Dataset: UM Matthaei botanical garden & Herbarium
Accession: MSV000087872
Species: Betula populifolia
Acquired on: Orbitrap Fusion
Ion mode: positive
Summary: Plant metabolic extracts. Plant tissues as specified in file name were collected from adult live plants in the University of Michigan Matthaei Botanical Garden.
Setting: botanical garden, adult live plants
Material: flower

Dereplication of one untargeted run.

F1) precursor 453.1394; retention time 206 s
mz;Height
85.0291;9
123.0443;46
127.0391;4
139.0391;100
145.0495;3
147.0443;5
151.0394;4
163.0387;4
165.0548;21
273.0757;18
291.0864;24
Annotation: Fragments: 291.0864 C15H15O6+, 273.0757 C15H13O5+, 165.0548 C9H9O3+, 139.0391 C7H7O3+, 123.0443 C7H7O2+, 85.0291 C4H5O2+. C21H25O11+; most likely C21H24O11 as [M+H]+. No structure assigned. Likely class: Flavonoids. Estimated probability 0.98.
Possible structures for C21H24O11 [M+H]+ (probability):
- 0.50 Catechin 7-O-glucopyranoside, OCC1OC(Oc2cc(O)c3c(c2)OC(c2ccc(O)c(O)c2)C(O)C3)C(O)C(O)C1O
- 0.17 Catechin-5-O-glucoside, OCC1OC(Oc2cc(O)cc3c2CC(O)C(c2ccc(O)c(O)c2)O3)C(O)C(O)C1O
- 0.07 Catechin 4'-O-glucopyranoside, OCC1OC(Oc2ccc(C3Oc4cc(O)cc(O)c4CC3O)cc2O)C(O)C(O)C1O
- 0.05 Catechin 3'-glucoside, OCC1OC(Oc2cc(C3Oc4cc(O)cc(O)c4CC3O)ccc2O)C(O)C(O)C1O
- 0.21 not listed

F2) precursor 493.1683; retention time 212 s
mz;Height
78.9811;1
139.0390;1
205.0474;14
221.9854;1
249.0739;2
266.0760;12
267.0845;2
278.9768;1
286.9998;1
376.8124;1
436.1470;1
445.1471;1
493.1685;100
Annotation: Fragments: 445.1471 C21H26NaO9+, 267.0845 C11H16NaO6+, 249.0739 C11H14NaO5+, 205.0474 C9H10NaO4+. C22H30NaO11+; most likely C22H30O11 as [M+Na]+. No structure assigned. Estimated probability 0.97.
Possible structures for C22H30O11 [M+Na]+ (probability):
- 0.18 COc1cc(C(O)C(CO)Oc2c(OC)cc(C(O)C(O)CO)cc2OC)cc(OC)c1O (in silico)
- 0.82 not listed

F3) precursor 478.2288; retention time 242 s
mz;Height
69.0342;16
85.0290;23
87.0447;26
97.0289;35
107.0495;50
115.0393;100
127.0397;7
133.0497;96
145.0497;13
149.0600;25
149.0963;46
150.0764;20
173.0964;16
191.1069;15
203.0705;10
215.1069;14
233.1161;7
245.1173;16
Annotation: Main product ions: 133.0497 C5H9O4+, 115.0393 C5H7O3+, 107.0495 C7H7O+. Level 2: C21H32O11 | [M+NH4]+ | C1(OCC2OC(OC(C)CCc3ccc(O)cc3)C(O)C(O)C2O)OCC(O)(CO)C1O A positional isomer or stereoisomer could give the same spectrum.

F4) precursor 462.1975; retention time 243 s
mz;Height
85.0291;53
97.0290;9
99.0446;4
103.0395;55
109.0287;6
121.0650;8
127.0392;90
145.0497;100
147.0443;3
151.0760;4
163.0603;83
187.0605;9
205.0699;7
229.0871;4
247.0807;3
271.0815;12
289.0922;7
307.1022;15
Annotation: Fragment formulas: 307.1022 C12H19O9+, 163.0603 C6H11O5+, 145.0497 C6H9O4+, 127.0392 C6H7O3+, 103.0395 C4H7O3+, 85.0291 C4H5O2+. C20H32NO11+; most likely C20H28O11 as [M+NH4]+. No structure assigned. Likely class: Saccharolipids. Estimated probability 1.00.
Possible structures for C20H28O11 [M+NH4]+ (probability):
- 0.19 CC(O)(CC(=O)O)CC(=O)OCC1OC(OCCc2ccc(O)cc2)C(O)C(O)C1O (in silico)
- 0.81 not listed

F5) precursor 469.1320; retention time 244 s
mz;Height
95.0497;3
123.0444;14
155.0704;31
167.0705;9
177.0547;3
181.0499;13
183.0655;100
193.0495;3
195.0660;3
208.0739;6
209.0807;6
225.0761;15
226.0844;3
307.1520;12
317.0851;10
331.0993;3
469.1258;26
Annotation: Peaks explained: 307.1520 C15H24NaO5+, 225.0761 C11H13O5+, 183.0655 C9H11O4+, 181.0499 C9H9O4+, 155.0704 C8H11O3+, 123.0444 C7H7O2+. C19H26NaO12+; most likely C19H26O12 as [M+Na]+. No structure assigned. Estimated probability 0.96.

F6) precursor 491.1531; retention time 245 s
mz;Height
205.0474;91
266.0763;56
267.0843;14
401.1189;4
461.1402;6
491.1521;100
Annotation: Main product ions: 267.0843 C11H16NaO6+, 205.0474 C9H10NaO4+. C22H28NaO11+; most likely C22H28O11 as [M+Na]+. No structure assigned. Estimated probability 0.98.
Possible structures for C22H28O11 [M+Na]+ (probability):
- 0.19 COc1cc(C(=O)C(CO)Oc2c(OC)cc(C(O)C(O)CO)cc2OC)cc(OC)c1O (in silico)
- 0.81 not listed

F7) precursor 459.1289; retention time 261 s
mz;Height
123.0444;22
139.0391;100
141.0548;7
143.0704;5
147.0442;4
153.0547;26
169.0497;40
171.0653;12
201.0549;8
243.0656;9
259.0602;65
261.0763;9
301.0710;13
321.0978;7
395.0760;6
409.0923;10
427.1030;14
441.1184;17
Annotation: Assigned ions: 259.0602 C14H11O5+, 139.0391 C7H7O3+. Composition C23H23O10+; not identified further. Estimated probability 0.99.

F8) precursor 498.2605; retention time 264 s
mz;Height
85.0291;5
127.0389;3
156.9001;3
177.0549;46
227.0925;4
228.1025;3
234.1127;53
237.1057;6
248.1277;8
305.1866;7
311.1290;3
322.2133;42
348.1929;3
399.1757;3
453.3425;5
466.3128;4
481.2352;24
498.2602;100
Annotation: Fragment formulas: 481.2352 C27H33N2O6+, 322.2133 C17H28N3O3+, 305.1866 C17H25N2O3+, 248.1277 C14H18NO3+, 234.1127 C13H16NO3+, 177.0549 C10H9O3+. Di-feruloyl-spermidine, COc1cc(C=CC(=O)NCCCCNCCCNC(=O)C=Cc2ccc(O)c(OC)c2)ccc1O or a close isomer (C27H35N3O6, [M+H]+). Likely class: Phenols. Estimated probability 0.95.
Possible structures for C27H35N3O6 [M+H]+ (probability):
- 0.40 Di-feruloyl-spermidine, COc1cc(C=CC(=O)NCCCCNCCCNC(=O)C=Cc2ccc(O)c(OC)c2)ccc1O
- 0.14 COc1cc(C=CC(=O)NCCCN(CCCCN)C(=O)C=Cc2ccc(O)c(OC)c2)ccc1O
- 0.10 COc1cc(C=CC(=O)NCCCCN(CCCN)C(=O)C=Cc2ccc(O)c(OC)c2)ccc1O
- 0.36 not listed

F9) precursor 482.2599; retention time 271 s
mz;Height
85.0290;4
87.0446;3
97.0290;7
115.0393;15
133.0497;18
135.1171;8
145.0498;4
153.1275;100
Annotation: C21H40NO11+; most likely C21H36O11 as [M+NH4]+. No structure assigned. Estimated probability 0.98.
Possible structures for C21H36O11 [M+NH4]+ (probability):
- 0.13 C=CC1(C)CCC(C(C)(C)OC2OC(COC3OCC(O)(CO)C3O)C(O)C(O)C2O)O1
- 0.04 CC1(C)C2CCC(O)(COC3OC(COC4OCC(O)(CO)C4O)C(O)C(O)C3O)C1C2
- 0.04 CC1(C)OC2(C)CCC1CC2OC1OC(COC2OCC(O)(CO)C2O)C(O)C(O)C1O
- 0.04 Linalool oxide D 3-[apiosyl-(1->6)-glucoside], C=CC1(C)CCC(OC2OC(COC3OCC(O)(CO)C3O)C(O)C(O)C2O)C(C)(C)O1
- 0.75 not listed

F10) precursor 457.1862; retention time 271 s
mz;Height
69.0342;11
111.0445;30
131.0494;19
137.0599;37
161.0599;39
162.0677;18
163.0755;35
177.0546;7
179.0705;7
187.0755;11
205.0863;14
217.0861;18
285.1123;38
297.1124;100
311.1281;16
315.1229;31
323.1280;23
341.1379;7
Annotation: Assigned ions: 297.1124 C18H17O4+, 285.1123 C17H17O4+, 161.0599 C10H9O2+. Composition C25H29O8+; not identified further. Estimated probability 0.93.

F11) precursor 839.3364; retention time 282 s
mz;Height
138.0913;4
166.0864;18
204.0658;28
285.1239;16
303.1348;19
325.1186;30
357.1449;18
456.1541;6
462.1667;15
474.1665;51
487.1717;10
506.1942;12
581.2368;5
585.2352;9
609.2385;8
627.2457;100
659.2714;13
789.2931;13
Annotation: Assigned ions: 474.1665 C26H24N3O6+, 325.1186 C18H17N2O4+. C41H51N4O15+; most likely C41H50N4O15 as [M+H]+. No structure assigned. Estimated probability 0.98.
Possible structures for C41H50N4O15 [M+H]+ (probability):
- 0.30 Ep-PxB-2, COC(=O)C1C(=O)c2c([nH]c(Cc3[nH]c(C=O)c(C)c3CCOC3OC(CO)C(O)C(O)C3O)c2C)C1c1[nH]c(C=C2NC(=O)C(C(O)CO)=C2C)c(C)c1CCC(=O)O
- 0.70 not listed

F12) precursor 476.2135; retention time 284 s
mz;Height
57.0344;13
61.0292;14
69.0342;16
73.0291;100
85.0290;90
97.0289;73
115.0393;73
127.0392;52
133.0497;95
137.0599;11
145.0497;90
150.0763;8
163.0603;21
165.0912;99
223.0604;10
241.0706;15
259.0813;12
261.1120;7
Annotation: Main product ions: 133.0497 C5H9O4+, 73.0291 C3H5O2+. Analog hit: Glucopyranoside, 2-phenylethyl 2-O-beta-D-xylopyranosyl- | OCC1OC(OCCc2ccccc2)C(OC2OCC(O)C(O)C2O)C(O)C1O | [M+NH4]+ | delta +42.0106 | +C2H2O. (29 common, 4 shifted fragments) Ion C21H34NO11+, neutral C21H30O11. The link is tentative.

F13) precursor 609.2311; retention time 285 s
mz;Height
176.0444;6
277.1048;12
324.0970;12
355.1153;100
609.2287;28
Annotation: Fragment formulas: 355.1153 C18H20NaO6+, 277.1048 C13H18NaO5+. C31H38NaO11+; most likely C31H38O11 as [M+Na]+. No structure assigned. Estimated probability 0.97.

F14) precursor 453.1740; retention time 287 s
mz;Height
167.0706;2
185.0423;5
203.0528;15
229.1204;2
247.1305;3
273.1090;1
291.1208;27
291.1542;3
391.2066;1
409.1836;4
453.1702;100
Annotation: Unknown.

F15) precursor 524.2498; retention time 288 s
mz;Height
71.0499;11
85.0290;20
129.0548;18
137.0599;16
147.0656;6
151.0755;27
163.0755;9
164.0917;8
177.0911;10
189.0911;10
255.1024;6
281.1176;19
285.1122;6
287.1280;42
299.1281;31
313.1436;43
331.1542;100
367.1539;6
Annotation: Assigned ions: 331.1542 C19H23O5+, 313.1436 C19H21O4+, 287.1280 C17H19O4+. Formula C26H34O10, ion [M+NH4]+. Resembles Icariside E4 (COc1cc(C2Oc3c(OC)cc(CCCO)cc3C2CO)ccc1OC1OC(C)C(O)C(O)C1O) but not peak for peak; possibly an isomer. (Phenylpropanoids and polyketides / 2-arylbenzofuran flavonoids)

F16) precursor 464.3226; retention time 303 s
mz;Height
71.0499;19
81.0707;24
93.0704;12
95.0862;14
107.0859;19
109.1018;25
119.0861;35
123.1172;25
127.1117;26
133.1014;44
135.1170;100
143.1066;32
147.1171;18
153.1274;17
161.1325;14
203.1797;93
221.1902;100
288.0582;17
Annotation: Peaks explained: 221.1902 C15H25O+, 203.1797 C15H23+, 143.1066 C8H15O2+, 135.1170 C10H15+, 133.1014 C10H13+, 119.0861 C9H11+. C23H46NO8+; most likely C23H42O8 as [M+NH4]+. No structure assigned. Estimated probability 0.97.

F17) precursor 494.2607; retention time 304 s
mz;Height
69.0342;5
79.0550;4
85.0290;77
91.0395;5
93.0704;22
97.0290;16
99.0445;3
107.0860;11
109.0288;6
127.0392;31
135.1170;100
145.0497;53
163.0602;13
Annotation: Main product ions: 145.0497 C6H9O4+, 135.1170 C10H15+, 127.0392 C6H7O3+, 97.0290 C5H5O2+, 93.0704 C7H9+, 85.0290 C4H5O2+. C22H40NO11+; most likely C22H36O11 as [M+NH4]+. No structure assigned. Likely class: Prenol lipids. Estimated probability 0.99.

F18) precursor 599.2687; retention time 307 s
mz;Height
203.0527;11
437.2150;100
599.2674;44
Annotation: Assigned ions: 437.2150 C21H34NaO8+, 203.0527 C6H12NaO6+. Composition C27H44NaO13+; not identified further. Estimated probability 0.91.
Possible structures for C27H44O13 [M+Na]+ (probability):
- 0.13 Atractyloside I, CC1=C(OC2OC(CO)C(O)C(O)C2O)C(=O)CC2(C)CCC(C(C)(C)OC3OC(CO)C(O)C(O)C3O)CC12
- 0.87 not listed

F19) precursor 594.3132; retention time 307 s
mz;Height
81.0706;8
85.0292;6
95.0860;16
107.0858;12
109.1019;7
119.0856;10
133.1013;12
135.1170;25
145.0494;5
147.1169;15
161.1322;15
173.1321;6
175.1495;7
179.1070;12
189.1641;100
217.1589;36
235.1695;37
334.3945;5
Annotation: Fragment formulas: 235.1695 C15H23O2+, 217.1589 C15H21O+, 189.1641 C14H21+, 135.1170 C10H15+. C27H48NO13+; most likely C27H44O13 as [M+NH4]+. No structure assigned. Estimated probability 0.96.

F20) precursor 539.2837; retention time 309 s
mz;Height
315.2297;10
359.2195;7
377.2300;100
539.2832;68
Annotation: Peaks explained: 377.2300 C20H34NaO5+, 359.2195 C20H32NaO4+, 315.2297 C19H32NaO2+. C26H44NaO10+; most likely C26H44O10 as [M+Na]+. No structure assigned. Estimated probability 0.98.

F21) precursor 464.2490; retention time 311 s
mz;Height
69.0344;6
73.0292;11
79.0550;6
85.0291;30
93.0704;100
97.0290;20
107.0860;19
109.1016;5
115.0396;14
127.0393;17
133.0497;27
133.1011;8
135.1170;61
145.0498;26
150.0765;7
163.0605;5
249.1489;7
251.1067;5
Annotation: Fragment formulas: 135.1170 C10H15+, 133.0497 C5H9O4+, 93.0704 C7H9+, 85.0291 C4H5O2+. Level 3: C21H34O10 | [M+NH4]+ | CC1(C)C2CC=C(COC3OC(COC4OCC(O)(CO)C4O)C(O)C(O)C3O)C1C2 or isomer Could also be [(1S,5R)-6,6-Dimethylbicyclo[3.1.1]hept-2-en-2-yl]methyl 6-O-alpha-L-arabinopyranosyl-beta-D-glucopyranoside (CC1(C)C2CC=C(COC3OC(COC4OCC(O)C(O)C4O)C(O)C(O)C3O)C1C2).

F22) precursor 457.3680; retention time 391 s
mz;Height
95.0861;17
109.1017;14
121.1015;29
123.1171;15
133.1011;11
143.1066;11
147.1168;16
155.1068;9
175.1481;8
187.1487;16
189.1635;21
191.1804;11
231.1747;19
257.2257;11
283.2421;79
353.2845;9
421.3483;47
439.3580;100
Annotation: Assigned ions: 439.3580 C30H47O2+, 421.3483 C30H45O+, 283.2421 C21H31+. Composition C30H49O3+; not identified further. Estimated probability 0.99.

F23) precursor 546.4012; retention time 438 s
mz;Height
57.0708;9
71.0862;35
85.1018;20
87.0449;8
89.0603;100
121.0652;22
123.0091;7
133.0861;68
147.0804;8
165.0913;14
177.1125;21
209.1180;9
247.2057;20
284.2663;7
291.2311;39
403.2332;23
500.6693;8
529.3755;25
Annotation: Fragments: 529.3755 C29H53O8+, 291.2311 C19H31O2+, 71.0862 C5H11+. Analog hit: Nonoxynol-9 | CCCCCCCCCc1ccc(OCCOCCOCCOCCOCCOCCOCCOCCOCCO)cc1 | [M+NH4]+ | delta -88.0524 | -C4H8O2. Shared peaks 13, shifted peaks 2. Formula C29H52O8, [M+NH4]+. Treat the relationship as a lead only.

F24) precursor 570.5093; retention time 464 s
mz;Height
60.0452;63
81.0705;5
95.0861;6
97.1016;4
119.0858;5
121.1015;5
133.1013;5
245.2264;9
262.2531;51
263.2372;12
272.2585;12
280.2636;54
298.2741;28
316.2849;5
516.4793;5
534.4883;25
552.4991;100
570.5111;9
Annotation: Fragment formulas: 552.4991 C34H66NO4+, 280.2636 C18H34NO+, 60.0452 C2H6NO+. Composition C34H68NO5+; not identified further. Estimated probability 1.00.

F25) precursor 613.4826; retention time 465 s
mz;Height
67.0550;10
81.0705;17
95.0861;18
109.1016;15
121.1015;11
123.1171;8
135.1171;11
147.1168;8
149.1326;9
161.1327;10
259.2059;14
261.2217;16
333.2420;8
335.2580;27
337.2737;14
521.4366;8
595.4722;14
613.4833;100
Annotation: Assigned ions: 335.2580 C21H35O3+, 261.2217 C18H29O+, 95.0861 C7H11+, 81.0705 C6H9+. C39H65O5+; most likely C39H64O5 as [M+H]+. No structure assigned. Likely class: Glycerolipids. Estimated probability 0.98.

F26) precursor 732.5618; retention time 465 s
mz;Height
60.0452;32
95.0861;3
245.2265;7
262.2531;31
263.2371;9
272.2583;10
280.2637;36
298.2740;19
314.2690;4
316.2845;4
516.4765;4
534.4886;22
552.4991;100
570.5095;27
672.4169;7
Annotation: Main product ions: 570.5095 C34H68NO5+, 552.4991 C34H66NO4+, 534.4886 C34H64NO3+, 280.2637 C18H34NO+, 262.2531 C18H32N+, 60.0452 C2H6NO+. C40H78NO10+; most likely C40H77NO10 as [M+H]+. No structure assigned. Estimated probability 0.99.

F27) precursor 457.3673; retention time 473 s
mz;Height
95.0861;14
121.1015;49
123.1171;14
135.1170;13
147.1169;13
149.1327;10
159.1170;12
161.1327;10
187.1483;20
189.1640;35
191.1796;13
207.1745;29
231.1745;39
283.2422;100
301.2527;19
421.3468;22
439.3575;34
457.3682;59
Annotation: Assigned ions: 439.3575 C30H47O2+, 283.2422 C21H31+, 231.1745 C16H23O+, 207.1745 C14H23O+, 189.1640 C14H21+, 121.1015 C9H13+. Composition C30H49O3+; not identified further. Estimated probability 0.99.

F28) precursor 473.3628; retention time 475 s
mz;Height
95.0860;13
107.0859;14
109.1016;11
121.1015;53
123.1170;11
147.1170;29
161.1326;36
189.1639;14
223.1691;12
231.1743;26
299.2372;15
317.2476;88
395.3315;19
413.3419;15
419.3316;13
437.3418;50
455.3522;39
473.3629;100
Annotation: Peaks explained: 455.3522 C30H47O3+, 437.3418 C30H45O2+, 317.2476 C21H33O2+, 121.1015 C9H13+. Composition C30H49O4+; not identified further. Estimated probability 1.00.

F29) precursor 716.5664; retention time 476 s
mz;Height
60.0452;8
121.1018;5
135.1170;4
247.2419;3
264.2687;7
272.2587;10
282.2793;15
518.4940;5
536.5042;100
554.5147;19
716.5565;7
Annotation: Composition C40H78NO9+; not identified further. Likely class: Sphingolipids. Estimated probability 0.99.

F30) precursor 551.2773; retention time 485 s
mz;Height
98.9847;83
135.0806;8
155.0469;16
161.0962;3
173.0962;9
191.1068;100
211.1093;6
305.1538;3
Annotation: Main product ions: 211.1093 C8H20O4P+, 191.1068 C12H15O2+, 173.0962 C12H13O+, 155.0469 C4H12O4P+, 135.0806 C9H11O+, 98.9847 H4O4P+. C29H44O8P+; most likely C29H43O8P as [M+H]+. No structure assigned. Estimated probability 0.91.
Possible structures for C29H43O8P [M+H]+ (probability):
- 0.20 CCCCOP(=O)(OCCCC)OCC(O)COc1ccc(C(C)(C)c2ccc(OCC3CO3)cc2)cc1 (in silico)
- 0.80 not listed
